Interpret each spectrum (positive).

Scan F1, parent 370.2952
56.0502 [17.0] [C3H6N+]
69.0705 [5.2] [C5H9+]
74.0606 [54.6] [C3H8NO+]
81.0704 [4.4] [C6H9+]
83.0861 [4.5] [C6H11+]
95.0859 [4.0] [C7H11+]
102.0553 [45.7] [C4H8NO2+]
120.0657 [100.0] [C4H10NO3+]
Result: C21H39NO4, seen as [M+H]+: FA 17:1 amide of threonine. Compound class: N-acyl amide. It comes off at 5.1 min.

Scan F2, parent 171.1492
55.0549 [12.4] [C4H7+ loss of C5H12N2O]
72.0450 [99.6] [C3H6NO+ loss of C6H13N]
83.0860 [29.8] [C6H11+ loss of C3H8N2O]
89.0714 [100.0] [C3H9N2O+ loss of C6H10]
100.1124 [14.0] [C6H14N+ loss of C3H5NO]
171.1492 [89.4] [precursor]
Result: Likely formula C9H18N2O ([M+H]+, ion C9H19N2O+). It comes off at 5.1 min.
Candidates for C9H18N2O [M+H]+, with the chance of each: 0.28 3-Cyclohexyl-1,1-dimethylurea, CN(C)C(=O)NC1CCCCC1; 0.72 not listed

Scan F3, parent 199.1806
72.0450 [5.7] [C3H6NO+ loss of C8H17N]
74.0970 [100.0] [C4H12N+ loss of C7H11NO]
83.0862 [6.1] [C6H11+ loss of C5H12N2O]
100.0762 [30.6] [C5H10NO+ loss of C6H13N]
199.1807 [22.9] [precursor]
Result: Likely formula C11H22N2O ([M+H]+, ion C11H23N2O+). Likely class: Organic carbonic acids and derivatives. It comes off at 5.1 min.
Candidates for C11H22N2O [M+H]+, with the chance of each: 0.20 3-cyclohexyl-1,1-diethylurea, CCN(CC)C(=O)NC1CCCCC1; 0.80 not listed

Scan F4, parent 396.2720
106.0501 [3.4] [C3H8NO3+]
110.0217 [4.1] [C3H5NNaO2+]
128.0319 [31.5] [C3H7NNaO3+]
303.3264 [3.4]
334.2723 [3.9] [C19H37NNaO2+ loss of CH2O3]
341.3139 [3.1]
378.2626 [21.4] [C20H37NNaO4+ loss of H2O]
396.2718 [100.0] [precursor]
Result: Ion formula C20H39NNaO5+; adduct and structure open. It comes off at 5.1 min.

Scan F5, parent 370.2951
56.0502 [15.9] [C3H6N+]
69.0705 [5.7] [C5H9+]
74.0606 [49.2] [C3H8NO+]
95.0859 [4.2] [C7H11+]
102.0553 [44.7] [C4H8NO2+]
120.0657 [100.0] [C4H10NO3+]
Result: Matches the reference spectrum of FA 17:1 amide of threonine: C21H39NO4, ion [M+H]+. Class: N-acyl amide. It comes off at 5.0 min.

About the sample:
The study covers: Botrytis cinerea, Bacillus subtilis
Instrument: Q Exactive HF
Method: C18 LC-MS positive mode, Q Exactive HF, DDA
Data set: Botrytis-Bacillus - Interaction
Accession: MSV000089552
